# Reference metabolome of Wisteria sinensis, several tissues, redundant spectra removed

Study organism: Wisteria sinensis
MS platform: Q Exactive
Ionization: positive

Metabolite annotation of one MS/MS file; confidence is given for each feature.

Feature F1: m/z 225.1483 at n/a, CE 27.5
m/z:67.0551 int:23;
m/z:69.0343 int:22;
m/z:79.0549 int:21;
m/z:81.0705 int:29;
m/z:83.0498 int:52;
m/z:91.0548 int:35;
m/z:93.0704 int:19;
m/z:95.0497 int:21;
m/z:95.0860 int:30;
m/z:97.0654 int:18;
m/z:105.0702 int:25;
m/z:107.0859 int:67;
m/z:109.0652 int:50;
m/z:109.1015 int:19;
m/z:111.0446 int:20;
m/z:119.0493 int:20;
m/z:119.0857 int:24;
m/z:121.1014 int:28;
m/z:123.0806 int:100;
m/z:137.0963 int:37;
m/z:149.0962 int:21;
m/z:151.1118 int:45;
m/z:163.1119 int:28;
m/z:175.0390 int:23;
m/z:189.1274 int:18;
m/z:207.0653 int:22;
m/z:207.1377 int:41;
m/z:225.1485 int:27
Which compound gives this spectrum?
The ion is C13H21O3+.
Peaks:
- 67.0551: C5H7+
- 69.0343: C4H5O+
- 79.0549: C6H7+
- 81.0705: C6H9+
- 83.0498: C5H7O+
- 91.0548: C7H7+
- 93.0704: C7H9+
- 95.0497: C6H7O+
- 95.0860: C7H11+
- 97.0654: C6H9O+
- 105.0702: C8H9+
- 107.0859: C8H11+
- 109.0652: C7H9O+
- 109.1015: C8H13+
- 111.0446: C6H7O2+
- 119.0493: C8H7O+
- 119.0857: C9H11+
- 121.1014: C9H13+
- 123.0806: C8H11O+
- 137.0963: C9H13O+ (loss of C4H8O2)
- 149.0962: C10H13O+ (loss of C3H8O2)
- 151.1118: C10H15O+ (loss of C3H6O2)
- 163.1119: C11H15O+ (loss of C2H6O2)
- 189.1274: C13H17O+ (loss of 2 H2O)
- 207.1377: C13H19O2+ (loss of H2O)
- 225.1485: C13H21O3+ precursor

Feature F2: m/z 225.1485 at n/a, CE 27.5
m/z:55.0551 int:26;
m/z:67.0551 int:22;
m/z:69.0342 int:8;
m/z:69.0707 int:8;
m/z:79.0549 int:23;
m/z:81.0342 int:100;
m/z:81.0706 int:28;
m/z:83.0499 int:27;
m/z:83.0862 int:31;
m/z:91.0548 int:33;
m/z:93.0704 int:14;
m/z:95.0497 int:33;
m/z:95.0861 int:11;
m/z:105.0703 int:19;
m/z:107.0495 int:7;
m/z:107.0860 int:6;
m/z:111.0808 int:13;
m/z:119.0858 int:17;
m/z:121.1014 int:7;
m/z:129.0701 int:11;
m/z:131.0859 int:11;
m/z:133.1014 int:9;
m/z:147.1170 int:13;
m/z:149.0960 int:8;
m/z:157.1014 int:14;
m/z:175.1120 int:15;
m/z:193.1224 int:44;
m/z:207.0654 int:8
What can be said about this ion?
Ion C13H21O3+, likely [M+H]+ of C13H20O3; structure open.
Peaks:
- 55.0551: C4H7+
- 67.0551: C5H7+
- 69.0342: C4H5O+
- 69.0707: C5H9+
- 79.0549: C6H7+
- 81.0342: C5H5O+
- 81.0706: C6H9+
- 83.0499: C5H7O+
- 83.0862: C6H11+
- 91.0548: C7H7+
- 93.0704: C7H9+
- 95.0497: C6H7O+
- 95.0861: C7H11+
- 105.0703: C8H9+
- 107.0495: C7H7O+
- 107.0860: C8H11+
- 111.0808: C7H11O+
- 119.0858: C9H11+
- 121.1014: C9H13+
- 129.0701: C10H9+ (loss of C3H12O3)
- 131.0859: C10H11+ (loss of C3H10O3)
- 133.1014: C10H13+ (loss of C3H8O3)
- 147.1170: C11H15+ (loss of C2H6O3)
- 149.0960: C10H13O+ (loss of C3H8O2)
- 157.1014: C12H13+ (loss of CH8O3)
- 175.1120: C12H15O+ (loss of CH6O2)
- 193.1224: C12H17O2+ (loss of CH4O)
Structure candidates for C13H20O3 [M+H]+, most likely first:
- methyl 8-(furan-2-yl)octanoate, COC(=O)CCCCCCCc1ccco1 0.46
- 1-(furan-2-yl)-6-methoxy-6-methylheptan-3-one, COC(C)(C)CCC(=O)CCc1ccco1 0.04
- none of these 0.50

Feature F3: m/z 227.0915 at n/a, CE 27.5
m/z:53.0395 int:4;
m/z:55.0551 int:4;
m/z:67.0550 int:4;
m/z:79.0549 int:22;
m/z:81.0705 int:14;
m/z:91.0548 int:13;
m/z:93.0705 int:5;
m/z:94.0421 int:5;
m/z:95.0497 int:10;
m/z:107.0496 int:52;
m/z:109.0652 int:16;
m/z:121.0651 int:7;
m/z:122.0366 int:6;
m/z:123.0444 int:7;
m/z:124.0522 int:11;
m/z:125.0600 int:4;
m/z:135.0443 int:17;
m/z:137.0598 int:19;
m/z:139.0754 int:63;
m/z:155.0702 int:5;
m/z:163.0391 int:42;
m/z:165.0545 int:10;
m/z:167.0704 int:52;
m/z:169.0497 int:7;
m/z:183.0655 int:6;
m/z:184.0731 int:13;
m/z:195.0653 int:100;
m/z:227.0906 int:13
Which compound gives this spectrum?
Ion C11H15O5+, likely [M+H]+ of C11H14O5; structure open.
Peaks:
- 55.0551: C4H7+
- 79.0549: C6H7+
- 81.0705: C6H9+
- 91.0548: C7H7+
- 93.0705: C7H9+
- 95.0497: C6H7O+
- 107.0496: C7H7O+
- 109.0652: C7H9O+
- 121.0651: C8H9O+
- 123.0444: C7H7O2+
- 124.0522: C7H8O2+•
- 135.0443: C8H7O2+ (loss of C3H8O3)
- 137.0598: C8H9O2+ (loss of C3H6O3)
- 139.0754: C8H11O2+ (loss of C3H4O3)
- 155.0702: C8H11O3+ (loss of C3H4O2)
- 163.0391: C9H7O3+ (loss of C2H8O2)
- 165.0545: C9H9O3+ (loss of C2H6O2)
- 167.0704: C9H11O3+ (loss of C2H4O2)
- 169.0497: C8H9O4+ (loss of C3H6O)
- 183.0655: C9H11O4+ (loss of C2H4O)
- 184.0731: C9H12O4+•
- 195.0653: C10H11O4+ (loss of CH4O)
- 227.0906: C11H15O5+ precursor

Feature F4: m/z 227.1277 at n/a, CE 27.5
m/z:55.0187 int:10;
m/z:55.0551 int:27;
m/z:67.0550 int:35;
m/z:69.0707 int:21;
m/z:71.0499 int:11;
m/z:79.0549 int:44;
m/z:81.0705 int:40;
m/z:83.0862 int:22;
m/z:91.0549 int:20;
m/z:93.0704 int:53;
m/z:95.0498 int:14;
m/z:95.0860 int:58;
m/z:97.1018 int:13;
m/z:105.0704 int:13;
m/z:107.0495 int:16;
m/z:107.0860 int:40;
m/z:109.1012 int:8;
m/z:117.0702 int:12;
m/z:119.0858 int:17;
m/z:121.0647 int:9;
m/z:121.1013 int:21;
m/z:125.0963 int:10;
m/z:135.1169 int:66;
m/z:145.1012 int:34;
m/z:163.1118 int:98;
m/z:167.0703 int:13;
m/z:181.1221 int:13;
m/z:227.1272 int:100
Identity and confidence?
Level 3: related to the [M+H]+ ion of Dihydroactinidiolide, CC1(C)CCCC2(C)OC(=O)C=C12, with +CH2O2 (+46.0055 Da). (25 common, 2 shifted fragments) So [M+H]+ of C12H18O4. The formula is firmer than the structure.
Peaks:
- 55.0187: C3H3O+
- 55.0551: C4H7+
- 67.0550: C5H7+
- 69.0707: C5H9+
- 79.0549: C6H7+
- 81.0705: C6H9+
- 91.0549: C7H7+
- 93.0704: C7H9+
- 95.0498: C6H7O+
- 95.0860: C7H11+
- 105.0704: C8H9+
- 107.0495: C7H7O+
- 107.0860: C8H11+
- 109.1012: C8H13+
- 117.0702: C9H9+
- 119.0858: C9H11+
- 121.0647: C8H9O+
- 121.1013: C9H13+
- 135.1169: C10H15+ (loss of C2H4O4)
- 145.1012: C11H13+ (loss of CH6O4)
- 163.1118: C11H15O+ (loss of CH2O2 + H2O)
- 167.0703: C9H11O3+ (loss of C3H8O)
- 181.1221: C11H17O2+ (loss of CH2O2)
- 227.1272: C12H19O4+ precursor

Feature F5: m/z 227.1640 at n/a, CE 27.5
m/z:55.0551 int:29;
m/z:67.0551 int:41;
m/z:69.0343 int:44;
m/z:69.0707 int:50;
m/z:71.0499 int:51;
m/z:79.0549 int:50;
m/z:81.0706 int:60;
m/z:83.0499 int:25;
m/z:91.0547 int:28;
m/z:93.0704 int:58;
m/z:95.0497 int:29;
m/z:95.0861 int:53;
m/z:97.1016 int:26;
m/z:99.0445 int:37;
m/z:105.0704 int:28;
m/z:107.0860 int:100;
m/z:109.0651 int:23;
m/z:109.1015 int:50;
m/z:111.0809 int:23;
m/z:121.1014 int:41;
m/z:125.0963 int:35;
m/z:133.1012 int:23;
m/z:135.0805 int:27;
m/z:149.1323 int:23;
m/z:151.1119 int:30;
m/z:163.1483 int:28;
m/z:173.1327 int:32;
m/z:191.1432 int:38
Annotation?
Ion C13H23O3+, likely [M+H]+ of C13H22O3; structure open.
Peaks:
- 55.0551: C4H7+
- 67.0551: C5H7+
- 69.0343: C4H5O+
- 69.0707: C5H9+
- 71.0499: C4H7O+
- 79.0549: C6H7+
- 81.0706: C6H9+
- 83.0499: C5H7O+
- 91.0547: C7H7+
- 93.0704: C7H9+
- 95.0497: C6H7O+
- 95.0861: C7H11+
- 97.1016: C7H13+
- 99.0445: C5H7O2+
- 105.0704: C8H9+
- 107.0860: C8H11+
- 109.0651: C7H9O+
- 109.1015: C8H13+
- 111.0809: C7H11O+
- 121.1014: C9H13+
- 125.0963: C8H13O+
- 133.1012: C10H13+ (loss of C3H10O3)
- 149.1323: C11H17+ (loss of C2H6O3)
- 151.1119: C10H15O+ (loss of C3H8O2)
- 163.1483: C12H19+ (loss of CH2O2 + H2O)
- 173.1327: C13H17+ (loss of 3 H2O)
- 191.1432: C13H19O+ (loss of 2 H2O)
